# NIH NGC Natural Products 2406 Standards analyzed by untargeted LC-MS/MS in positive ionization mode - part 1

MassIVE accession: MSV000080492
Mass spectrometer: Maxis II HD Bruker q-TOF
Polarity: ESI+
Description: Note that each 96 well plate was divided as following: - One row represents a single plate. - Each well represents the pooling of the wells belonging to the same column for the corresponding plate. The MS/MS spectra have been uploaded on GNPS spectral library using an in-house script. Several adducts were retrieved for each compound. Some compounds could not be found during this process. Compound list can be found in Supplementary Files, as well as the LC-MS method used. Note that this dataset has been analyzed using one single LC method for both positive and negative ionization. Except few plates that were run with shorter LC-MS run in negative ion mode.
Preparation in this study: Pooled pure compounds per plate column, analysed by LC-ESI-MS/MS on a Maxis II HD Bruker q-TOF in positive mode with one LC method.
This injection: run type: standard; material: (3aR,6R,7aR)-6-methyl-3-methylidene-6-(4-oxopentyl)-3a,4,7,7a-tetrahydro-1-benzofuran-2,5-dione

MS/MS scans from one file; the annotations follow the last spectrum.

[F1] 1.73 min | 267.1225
251.9726 10
250.1108 19
249.1109 100 C14H17O4+ (loss of H2O)
221.1164 11 C13H17O3+ (loss of CH2O2)
217.1027 11
204.0721 20
203.0718 19 C12H11O3+ (loss of C2H8O2)
201.0550 10 C12H9O3+ (loss of C2H10O2)
189.0954 13
187.0753 28 C12H11O2+ (loss of C2H8O3)
177.0430 11
176.0483 10
173.0609 12 C11H9O2+ (loss of C3H10O3)
171.0753 11
163.0394 14 C9H7O3+
161.0955 13 C11H13O+
161.0584 14 C10H9O2+
159.0785 14
157.0592 9
149.0605 10 C9H9O2+
144.0581 37
142.0833 14
141.1707 10
141.0717 46 C11H9+
133.0652 22 C9H9O+
132.0614 10
131.0854 38 C10H11+
131.0499 9 C9H7O+
130.0762 9
129.0694 63 C10H9+
128.0605 11
118.9555 10
117.0694 11 C9H9+
116.0676 9
115.0573 9
91.0515 14
[F2] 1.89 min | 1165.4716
267.1241 17 C14H19O5+
250.1164 13
249.1133 100 C14H17O4+
[F3] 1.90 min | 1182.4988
600.2711 6
268.1284 3
267.1235 24 C14H19O5+
250.1172 14
249.1133 100 C14H17O4+
[F4] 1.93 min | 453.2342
376.1976 11
361.1475 14
295.1034 22 C11H19O9+
293.1473 12
259.0804 52
243.0949 26
243.0612 11
241.0705 15 C11H13O6+
213.1219 15
195.0975 28
194.0487 16
177.1673 12
165.0710 12 C13H9+
163.0583 52 C6H11O5+
159.1456 30
145.1069 17
145.0468 36
141.1284 68 C9H17O+
128.1265 11
127.0413 12
123.1159 70 C9H15+
122.1017 14
116.9892 18
115.0392 35 C5H7O3+
105.0683 15 C8H9+
103.0437 11
98.1006 11
97.0279 37 C5H5O2+
95.9386 20
95.0888 10
93.0681 11 C7H9+
90.9503 12
87.0454 13 C4H7O2+
85.0294 64 C4H5O2+
82.0755 22
81.0709 100 C6H9+
[F5] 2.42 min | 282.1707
247.1339 20 C15H19O3+ (loss of H2O + NH3)
229.1230 45 C15H17O2+ (loss of 2 H2O + NH3)
211.1093 4 C15H15O+ (loss of H9NO3)
205.1263 21
202.1303 6
201.1276 83 C14H17O+ (loss of CH7NO3)
189.0902 28 C12H13O2+ (loss of C3H11NO2)
187.1108 15 C13H15O+ (loss of C2H9NO3)
183.1172 15 C14H15+ (loss of CH9NO4)
175.1109 6 C12H15O+
171.0795 6 C12H11O+
169.1008 12 C13H13+
168.0946 6
161.0977 6 C11H13O+
160.1209 6
159.1176 27 C12H15+
159.0787 7
157.1022 7 C12H13+
155.0854 13 C12H11+
155.0613 12
149.0915 4
147.0816 5 C10H11O+
145.0989 10
145.0652 7 C10H9O+
144.0917 7
143.0862 100 C11H11+
142.0770 4
133.1033 9
131.0871 18 C10H11+
130.0759 11
129.0651 8
128.0621 28
117.0703 13 C9H9+
115.0553 8 C9H7+
105.0683 12 C8H9+
85.0623 5
[F6] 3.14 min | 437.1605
437.1609 41 C25H25O7+ precursor
419.1499 14 C25H23O6+ (loss of H2O)
366.1078 18
365.1034 100 C21H17O6+ (loss of C4H8O)
347.0934 9 C21H15O5+ (loss of C4H10O2)
329.0826 4
249.0752 4
231.0662 15 C13H11O4+
213.0553 11 C13H9O3+
189.0192 5
135.0807 6 C9H11O+
[F7] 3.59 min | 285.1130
285.1126 100 C17H17O4+ precursor
283.0966 5
270.0877 23
269.0823 7 C16H13O4+ (loss of CH4)
268.0730 12
256.0666 11
255.0651 99 C15H11O4+ (loss of C2H6)
254.0584 11
253.0524 15
241.0475 5 C14H9O4+ (loss of C3H8)
240.0408 18
239.0295 5
228.0789 4
227.0708 12 C14H11O3+ (loss of C3H6O)
227.0353 15 C13H7O4+ (loss of C4H10)
224.0480 6
215.0713 3
213.0525 10 C13H9O3+ (loss of C4H8O)
212.0489 8
211.0731 8 C14H11O2+ (loss of C3H6O2)
209.0610 5 C14H9O2+ (loss of C3H8O2)
201.0557 4 C12H9O3+ (loss of C5H8O)
200.0812 3
199.0724 10
199.0398 6 C12H7O3+ (loss of C5H10O)
198.0651 3
197.0588 5 C13H9O2+ (loss of C4H8O2)
184.0500 6
183.0792 6 C13H11O+
183.0444 4
181.0623 3
171.0850 4
171.0445 8 C11H7O2+
153.0727 3
128.0626 11
115.0535 3
[F8] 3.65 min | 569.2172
286.1164 17
285.1130 100 C17H17O4+
270.0927 5
268.0752 5
256.0757 3
255.0655 33 C15H11O4+
242.0973 4
225.0919 4 C15H13O2+
[F9] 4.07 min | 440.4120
440.4119 100 C27H54NO3+ precursor
341.3263 24
340.3216 62 C21H42NO2+
326.3155 2
312.0908 3
301.2943 6
300.2879 6 C18H38NO2+
284.2667 5
283.2637 40 C18H35O2+
196.7975 4
184.1697 4 C11H22NO+
123.1207 2
116.0763 3
102.0919 16 C5H12NO+
95.0875 4
85.1034 2
85.0863 2
85.0642 9 C5H9O+
84.0810 7 C5H10N+
[F10] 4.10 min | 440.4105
440.4144 95 C27H54NO3+ precursor
436.2108 6
384.3495 6 C23H46NO3+ (loss of C4H8)
342.3331 5 C21H44NO2+ (loss of C6H10O)
340.3193 100 C21H42NO2+
340.2767 8
301.2932 9
301.2651 8
300.2929 8 C18H38NO2+
300.1088 13
283.2656 42 C18H35O2+
283.2351 12
161.0660 7
123.1145 8
102.0905 60 C5H12NO+
85.0646 22 C5H9O+
[F11] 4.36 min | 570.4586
570.4598 23 C29H64NO9+ precursor
553.4370 5 C29H61O9+ (loss of NH3)
385.4585 7
372.2388 24
371.2279 100 C16H35O9+
328.1895 6
327.2041 19 C14H31O8+
309.2002 3
283.1748 6 C12H27O7+
239.1424 4
229.0554 4 C6H13O9+
221.1403 9 C10H21O5+
195.1222 5 C8H19O5+
178.1198 6
177.1127 52 C8H17O4+
133.0849 39 C6H13O3+
123.1095 6
107.0635 5
90.0641 11
89.0596 51 C4H9O2+
[F12] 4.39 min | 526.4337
509.4090 4 C27H57O8+ (loss of NH3)
449.1256 3
328.2085 19
327.2024 100 C14H31O8+
327.1632 7
283.1854 8
245.1358 5 C12H21O5+
239.1489 4 C10H23O6+
193.0393 7
177.1124 34
171.0814 7 C12H11O+
133.0850 32
89.0594 17
[F13] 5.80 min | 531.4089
531.4047 29 C30H59O5S+ precursor
346.2260 4
345.2080 27 C18H33O4S+
291.1951 7 C18H27O3+
273.1860 9
241.2209 5
169.1983 8
123.0115 6 C3H7O3S+
121.0629 6 C8H9O+
107.0858 3
106.0031 3
105.0009 100 C3H5O2S+
85.1025 6 C6H13+
[F14] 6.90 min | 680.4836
664.4566 25 C41H63NO4P+ (loss of CH4)
663.4583 100 C42H64O4P+ (loss of NH3)
608.3967 24
607.3912 48 C38H56O4P+ (loss of C4H11N)
552.3354 11
551.3253 28 C34H48O4P+
496.2706 18
495.2668 76 C30H40O4P+
440.2045 16
439.2040 45 C26H32O4P+
385.1392 5
383.1424 28 C22H24O4P+
383.0898 5
328.0851 4
327.0765 19 C18H16O4P+
307.1109 4
251.0476 7
147.1171 6 C11H15+

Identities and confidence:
F1 (267.1225): Ion formula C14H19O5+; adduct and structure open.
F2 (1165.4716): Ion formula C56H77O26+; adduct and structure open. Class: Lignan glycosides.
Possible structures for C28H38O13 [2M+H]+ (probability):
  Lyoniresinol 9'-glucoside, COc1cc(C2c3c(cc(OC)c(O)c3OC)CC(CO)C2COC2OC(CO)C(O)C(O)C2O)cc(OC)c1O 30%
  Lyoniresinol 9-glucoside, COc1cc(C2c3c(cc(OC)c(O)c3OC)CC(COC3OC(CO)C(O)C(O)C3O)C2CO)cc(OC)c1O 12%
  COc1cc(C2c3c(cc(OC)c(OC)c3O)CC(COC3OC(CO)C(O)C(O)C3O)C2CO)cc(O)c1OC 3%
  other 55%
F3 (1182.4988): Ion formula C56H80NO26+; adduct and structure open. This ion alone may not settle the call.
F4 (453.2342): Ion formula C20H37O11+; adduct and structure open.
F5 (282.1707): C15H24NO4+; most likely C15H20O4 as [M+NH4]+. No structure assigned. Class: Prenol lipids.
Possible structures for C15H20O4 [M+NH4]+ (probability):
  C=C1C(=O)OC2CC(C)(CCCC(C)=O)C(=O)CC12 10%
  other 90%
F6 (437.1605): C25H25O7+; most likely C25H24O7 as [M+H]+. No structure assigned. Class: Isoflavonoids.
F7 (285.1130): C17H17O4+; most likely C17H16O4 as [M+H]+. No structure assigned. Class: Coumarins and derivatives.
Possible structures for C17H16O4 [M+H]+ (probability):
  4-methoxy-9-(2-methylbut-3-en-2-yl)furo[3,2-g]chromen-7-one, C=CC(C)(C)c1c2occc2c(OC)c2ccc(=O)oc12 10%
  Benahorin, C=CC(C)(C)c1c2ccoc2c(OC)c2oc(=O)ccc12 7%
  other 83%
F8 (569.2172): Ion formula C34H33O8+; adduct and structure open.
F9 (440.4120): C27H54NO3+; most likely C27H53NO3 as [M+H]+. No structure assigned.
Possible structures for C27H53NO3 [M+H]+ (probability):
  CCCCCCCCCCCCCCCC(=O)OCCN1C(C)(C)CC(O)CC1(C)C (in silico) 20%
  other 80%
F10 (440.4105): C27H54NO3+; most likely C27H53NO3 as [M+H]+. No structure assigned.
Possible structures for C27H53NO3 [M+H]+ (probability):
  CCCCCCCCCCCCCCCC(=O)OCCN1C(C)(C)CC(O)CC1(C)C (in silico) 20%
  other 80%
F11 (570.4586): C29H64NO9+; most likely C29H60O9 as [M+NH4]+. No structure assigned.
Possible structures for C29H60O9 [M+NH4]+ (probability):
  CCCCCCCCCCCC(C)OCCOCCOCCOCCOCCOCCOCCOCCO 23%
  CCCCCCCCCCCCCOCCOCCOCCOCCOCCOCCOCCOCCO 6%
  CCCCCCC(CCCCCC)OCCOCCOCCOCCOCCOCCOCCOCCO (in silico) 3%
  other 68%
F12 (526.4337): C27H60NO8+; most likely C27H56O8 as [M+NH4]+. No structure assigned. Class: Organooxygen compounds.
Possible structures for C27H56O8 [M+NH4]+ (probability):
  CCCCCCCCCCCCCOCCOCCOCCOCCOCCOCCOCCO 19%
  CCCCCCCCCCCC(C)OCCOCCOCCOCCOCCOCCOCCO (in silico) 10%
  other 71%
F13 (531.4089): C30H59O5S+; most likely C30H58O5S as [M+H]+. No structure assigned. Class: Carboxylic acids and derivatives.
Possible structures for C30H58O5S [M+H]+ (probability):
  Didodecyl 3,3'-sulphinylbispropionate, CCCCCCCCCCCCOC(=O)CC[S+]([O-])CCC(=O)OCCCCCCCCCCCC 44%
  CCCCCCCCCCCCOC(=O)CCSCCC(=O)OCCCCCCC(O)CCCCC 4%
  CCCCCCCCCCCCOC(=O)CCSCC(O)C(=O)OCCCCCCCCCCCC 3%
  CCCCCCCCCCCCOC(=O)CCSCCC(=O)OCCCCCCCCCCCCO (in silico) 3%
  other 46%
F14 (680.4836): Ion formula C42H67NO4P+; adduct and structure open. Class: Organic phosphoric acids and derivatives.
